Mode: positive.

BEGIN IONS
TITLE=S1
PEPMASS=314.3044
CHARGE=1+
239.1779 23
222.7734 25
206.1491 27
149.1328 44 C11H17+ (C8H23NO2 lost)
139.1123 27 C9H15O+ (C10H25NO lost)
107.0856 30 C8H11+
97.1012 46 C7H13+
95.0855 43 C7H11+
83.0854 56 C6H11+
81.0698 30 C6H9+
71.0856 37 C5H11+
69.0699 100 C5H9+
62.0392 19
57.0701 45 C4H9+
END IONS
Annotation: Best ion formula, uncertain: C19H40NO2+. Likely class: Fatty Acyls. Eluted at 2522 s.
Candidates for C19H36O2 [M+NH4]+, with the chance of each: Lactobacillic acid, CCCCCCC1CC1CCCCCCCCCC(=O)O (8%) | 9,10-Methyleneoctadecanoic acid, CCCCCCCCC1CC1CCCCCCCC(=O)O (5%) | 9-(2-heptylcyclopropyl)nonanoic acid, CCCCCCCC1CC1CCCCCCCCC(=O)O (4%) | something else (83%)

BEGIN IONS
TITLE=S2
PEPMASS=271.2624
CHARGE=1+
271.2627 42 C17H35O2+ precursor
253.1947 4
135.1167 7 C10H15+ (C7H20O2 lost)
131.1067 7 C7H15O2+ (C10H20 lost)
125.0961 5 C8H13O+ (C9H22O lost)
121.1011 7 C9H13+ (C8H22O2 lost)
117.0909 26 C6H13O2+ (C11H22 lost)
111.1168 4 C8H15+ (C9H20O2 lost)
111.0804 5 C7H11O+ (C10H24O lost)
109.1012 9 C8H13+ (C9H22O2 lost)
107.0855 6 C8H11+ (C9H24O2 lost)
103.0753 53 C5H11O2+ (C12H24 lost)
97.1012 22 C7H13+ (C10H22O2 lost)
97.0648 8 C6H9O+ (C11H26O lost)
95.0855 14 C7H11+ (C10H24O2 lost)
93.0699 7 C7H9+ (C10H26O2 lost)
89.0596 10
85.1011 23 C6H13+ (C11H22O2 lost)
83.0855 31 C6H11+ (C11H24O2 lost)
81.0698 14 C6H9+ (C11H26O2 lost)
73.0648 10 C4H9O+ (C13H26O lost)
71.0855 51 C5H11+
71.0492 9 C4H7O+
69.0699 43 C5H9+
67.0543 7 C5H7+
59.0494 9 C3H7O+
57.0701 100 C4H9+
55.0545 21 C4H7+
END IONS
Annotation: Composition C17H35O2+; not identified further. Eluted at 2512 s.

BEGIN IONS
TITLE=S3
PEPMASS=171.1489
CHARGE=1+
171.1492 100 C9H19N2O+ precursor
89.0709 88 C3H9N2O+ (C6H10 lost)
83.0855 20 C6H11+ (C3H8N2O lost)
72.0444 63 C3H6NO+ (C6H13N lost)
55.0545 8 C4H7+ (C5H12N2O lost)
END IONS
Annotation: Likely formula C9H18N2O ([M+H]+, ion C9H19N2O+). Eluted at 2507 s.
Candidates for C9H18N2O [M+H]+, with the chance of each: 3-Cyclohexyl-1,1-dimethylurea, CN(C)C(=O)NC1CCCCC1 (28%) | something else (72%)

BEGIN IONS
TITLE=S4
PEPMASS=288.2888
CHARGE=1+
276.2944 48
271.2629 100 C17H35O2+ (NH3 lost)
113.0593 60
112.9331 33
109.1014 47 C8H13+ (C9H25NO2 lost)
103.0751 45 C5H11O2+ (C12H27N lost)
76.0401 35
57.0702 37 C4H9+
END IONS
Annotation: Composition C17H38NO2+; not identified further. Eluted at 2505 s.

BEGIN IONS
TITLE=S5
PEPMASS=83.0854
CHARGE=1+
83.0855 7 C6H11+ precursor
56.0498 13
55.0546 100 C4H7+ (C2H4 lost)
END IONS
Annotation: Composition C6H11+; not identified further. Possibly formed in the source. Eluted at 2510 s.

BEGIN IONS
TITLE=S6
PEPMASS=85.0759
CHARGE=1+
85.0760 100 C4H9N2+ precursor
68.0496 37 C4H6N+ (NH3 lost)
67.0544 16
58.0654 14 C3H8N+ (HCN lost)
57.0701 8
57.0450 2 C2H5N2+ (C2H4 lost)
57.0337 3
56.0497 3 C3H6N+ (CH3N lost)
55.0544 2
END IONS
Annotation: Likely formula C4H8N2 ([M+H]+, ion C4H9N2+). Eluted at 2510 s.
Candidates for C4H8N2 [M+H]+, with the chance of each: 4-aminobutanenitrile, N#CCCCN (11%) | something else (89%)

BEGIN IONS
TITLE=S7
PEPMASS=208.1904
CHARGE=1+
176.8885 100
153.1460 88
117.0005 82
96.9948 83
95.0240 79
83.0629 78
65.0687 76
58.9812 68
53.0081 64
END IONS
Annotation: Unknown. Eluted at 2513 s.

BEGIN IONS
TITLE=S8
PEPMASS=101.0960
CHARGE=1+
60.0446 7
59.0606 30
59.0494 5 C3H7O+ (C3H6 lost)
57.0701 100 C4H9+ (C2H4O lost)
55.0545 27 C4H7+ (C2H6O lost)
53.0025 6
END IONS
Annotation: Likely formula C6H12O ([M+H]+, ion C6H13O+). Eluted at 2526 s.
Candidates, with the chance of each: n-Butyl vinyl ether, C=COCCCC as [M+H]+ (16%) | 2-Butoxyethanol, CCCCOCCO as [M+H-H2O]+ (4%) | 1-ethenoxy-2-methylpropane, C=COCC(C)C as [M+H]+ (4%) | 3-methylpentanal, CCC(C)CC=O as [M+H]+ (3%) | 3,3-Dimethylbutyraldehyde, CC(C)(C)CC=O as [M+H]+ (3%) | something else (70%)

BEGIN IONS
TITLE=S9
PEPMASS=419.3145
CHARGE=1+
149.0234 92 C8H5O3+
85.1012 46 C6H13+
71.0856 100 C5H11+
57.0702 53 C4H9+
END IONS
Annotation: Precursor ion composition C26H43O4+; no structure assigned. Eluted at 2512 s.

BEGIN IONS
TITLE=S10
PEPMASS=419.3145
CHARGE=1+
149.0233 100 C8H5O3+
85.1011 51 C6H13+
71.0856 98 C5H11+
59.0606 6
57.0702 55 C4H9+
END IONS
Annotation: Formula only (level 4): ion C26H43O4+; adduct uncertain. Eluted at 2519 s.

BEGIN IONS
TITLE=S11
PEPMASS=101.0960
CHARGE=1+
60.0446 6
59.0606 31
59.0494 6 C3H7O+ (C3H6 lost)
57.0701 100 C4H9+ (C2H4O lost)
56.0498 8
55.0545 30 C4H7+ (C2H6O lost)
53.0025 6
END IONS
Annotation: Likely formula C6H12O ([M+H]+, ion C6H13O+). Likely class: Organooxygen compounds. Eluted at 2512 s.
Candidates, with the chance of each: n-Butyl vinyl ether, C=COCCCC as [M+H]+ (16%) | 2-Butoxyethanol, CCCCOCCO as [M+H-H2O]+ (4%) | 1-ethenoxy-2-methylpropane, C=COCC(C)C as [M+H]+ (4%) | 3-methylpentanal, CCC(C)CC=O as [M+H]+ (3%) | 3,3-Dimethylbutyraldehyde, CC(C)(C)CC=O as [M+H]+ (3%) | something else (70%)

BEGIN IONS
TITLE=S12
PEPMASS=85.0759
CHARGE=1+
85.0760 100 C4H9N2+ precursor
68.0496 27 C4H6N+ (NH3 lost)
67.0544 10
65.0386 2
58.0654 20 C3H8N+ (HCN lost)
57.0701 5
57.0451 1 C2H5N2+ (C2H4 lost)
57.0338 1
56.0497 2 C3H6N+ (CH3N lost)
53.0025 1
END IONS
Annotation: Composition C4H9N2+; not identified further. Eluted at 2516 s.

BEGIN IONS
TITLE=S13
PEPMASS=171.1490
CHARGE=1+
171.1491 100 C9H19N2O+ precursor
89.0709 92 C3H9N2O+ (C6H10 lost)
83.0855 19 C6H11+ (C3H8N2O lost)
72.0444 65 C3H6NO+ (C6H13N lost)
69.0700 4 C5H9+ (C4H10N2O lost)
55.0545 6 C4H7+ (C5H12N2O lost)
END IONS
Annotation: Likely formula C9H18N2O ([M+H]+, ion C9H19N2O+). Eluted at 2515 s.
Candidates for C9H18N2O [M+H]+, with the chance of each: 3-Cyclohexyl-1,1-dimethylurea, CN(C)C(=O)NC1CCCCC1 (28%) | something else (72%)

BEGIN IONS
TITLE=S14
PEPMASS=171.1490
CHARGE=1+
171.1492 100 C9H19N2O+ precursor
89.0709 88 C3H9N2O+ (C6H10 lost)
83.0855 20 C6H11+ (C3H8N2O lost)
72.0444 61 C3H6NO+ (C6H13N lost)
55.0546 6 C4H7+ (C5H12N2O lost)
END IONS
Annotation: Likely formula C9H18N2O ([M+H]+, ion C9H19N2O+). Eluted at 2522 s.
Candidates for C9H18N2O [M+H]+, with the chance of each: 3-Cyclohexyl-1,1-dimethylurea, CN(C)C(=O)NC1CCCCC1 (28%) | something else (72%)

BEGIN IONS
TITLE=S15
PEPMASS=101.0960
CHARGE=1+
59.0606 14
59.0494 7 C3H7O+ (C3H6 lost)
57.0702 100 C4H9+ (C2H4O lost)
55.0545 32 C4H7+ (C2H6O lost)
53.0025 6
END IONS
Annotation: Likely formula C6H12O ([M+H]+, ion C6H13O+). Likely class: Organooxygen compounds. Eluted at 2504 s.
Candidates, with the chance of each: n-Butyl vinyl ether, C=COCCCC as [M+H]+ (16%) | 2-Butoxyethanol, CCCCOCCO as [M+H-H2O]+ (4%) | 1-ethenoxy-2-methylpropane, C=COCC(C)C as [M+H]+ (4%) | 3-methylpentanal, CCC(C)CC=O as [M+H]+ (3%) | 3,3-Dimethylbutyraldehyde, CC(C)(C)CC=O as [M+H]+ (3%) | something else (70%)

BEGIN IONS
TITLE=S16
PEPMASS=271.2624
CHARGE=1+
271.2627 37 C17H35O2+ precursor
253.1946 8
197.1326 7
135.1168 6 C10H15+ (C7H20O2 lost)
131.1067 8 C7H15O2+ (C10H20 lost)
125.0961 6 C8H13O+ (C9H22O lost)
121.1011 11 C9H13+ (C8H22O2 lost)
117.0910 30 C6H13O2+ (C11H22 lost)
111.1167 6 C8H15+ (C9H20O2 lost)
109.1012 7 C8H13+ (C9H22O2 lost)
107.0855 7 C8H11+ (C9H24O2 lost)
103.0753 50 C5H11O2+ (C12H24 lost)
97.1012 22 C7H13+ (C10H22O2 lost)
97.0648 10 C6H9O+ (C11H26O lost)
95.0855 15 C7H11+ (C10H24O2 lost)
93.0699 8 C7H9+ (C10H26O2 lost)
89.0597 11
85.1011 24 C6H13+ (C11H22O2 lost)
83.0855 33 C6H11+ (C11H24O2 lost)
81.0699 14 C6H9+ (C11H26O2 lost)
73.0648 10 C4H9O+ (C13H26O lost)
71.0855 56 C5H11+
71.0491 10 C4H7O+
69.0699 41 C5H9+
67.0543 8 C5H7+
59.0494 10 C3H7O+
57.0702 100 C4H9+
55.0546 22 C4H7+
END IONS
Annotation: Likely formula C17H34O2 ([M+H]+, ion C17H35O2+). Likely class: Fatty Acyls. Eluted at 2519 s.
Candidates for C17H34O2 [M+H]+, with the chance of each: Methyl hexadecanoate, CCCCCCCCCCCCCCCC(=O)OC (26%) | something else (74%)

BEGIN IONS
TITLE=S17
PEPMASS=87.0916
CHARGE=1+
87.0917 100 C4H11N2+ precursor
70.0652 51 C4H8N+ (NH3 lost)
59.0606 5 C2H7N2+ (C2H4 lost)
59.0494 3
END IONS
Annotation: Likely formula C4H10N2 ([M+H]+, ion C4H11N2+). Eluted at 2517 s.

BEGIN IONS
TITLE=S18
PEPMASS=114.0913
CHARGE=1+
114.0913 100 C6H12NO+ precursor
97.0649 2 C6H9O+ (NH3 lost)
96.0807 4 C6H10N+ (H2O lost)
86.0711 1
86.0601 1 C4H8NO+ (C2H4 lost)
79.0542 4 C6H7+ (H2O + NH3 lost)
74.0474 2
72.0808 7 C4H10N+ (C2H2O lost)
70.0651 1 C4H8N+ (C2H4O lost)
69.0700 4 C5H9+ (CH3NO lost)
58.0653 1 C3H8N+ (C3H4O lost)
55.0545 1 C4H7+ (C2H5NO lost)
END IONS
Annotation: Composition C6H12NO+; not identified further. Eluted at 2525 s.

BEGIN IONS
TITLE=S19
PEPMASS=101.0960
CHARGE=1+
60.0446 10
59.0606 53
57.0702 100 C4H9+ (C2H4O lost)
56.0498 8
55.0545 29 C4H7+ (C2H6O lost)
53.0025 6
END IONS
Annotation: Likely formula C6H12O ([M+H]+, ion C6H13O+). Eluted at 2519 s.
Candidates, with the chance of each: n-Butyl vinyl ether, C=COCCCC as [M+H]+ (16%) | 2-Butoxyethanol, CCCCOCCO as [M+H-H2O]+ (4%) | 1-ethenoxy-2-methylpropane, C=COCC(C)C as [M+H]+ (4%) | 3-methylpentanal, CCC(C)CC=O as [M+H]+ (3%) | 3,3-Dimethylbutyraldehyde, CC(C)(C)CC=O as [M+H]+ (3%) | something else (70%)

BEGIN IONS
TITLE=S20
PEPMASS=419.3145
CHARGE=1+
149.0233 99 C8H5O3+
85.1011 50 C6H13+
71.0856 100 C5H11+
59.0606 5
57.0702 54 C4H9+
END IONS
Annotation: Level 4: C26H43O4+. Eluted at 2526 s.

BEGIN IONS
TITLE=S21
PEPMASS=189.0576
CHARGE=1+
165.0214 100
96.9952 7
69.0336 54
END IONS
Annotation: Unassigned. Eluted at 2522 s.

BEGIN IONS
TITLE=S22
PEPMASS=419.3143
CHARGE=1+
149.0233 92 C8H5O3+
85.1011 44 C6H13+
71.0856 100 C5H11+
57.0702 55 C4H9+
END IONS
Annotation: Precursor ion composition C26H43O4+; no structure assigned. Eluted at 2505 s.

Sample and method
Organism or sample type: Mus musculus
Instrument: Thermo Exactive Plus Orbitrap
This injection: material: bone marrow-derived macrophages; time: 9 h; genotype: wild type; treatment: cystine starvation plus LPS; method: HILIC, positive mode; chromatography: HILIC; XBridge BEH Amide (150 x 2.1mm, 2.5um)
Data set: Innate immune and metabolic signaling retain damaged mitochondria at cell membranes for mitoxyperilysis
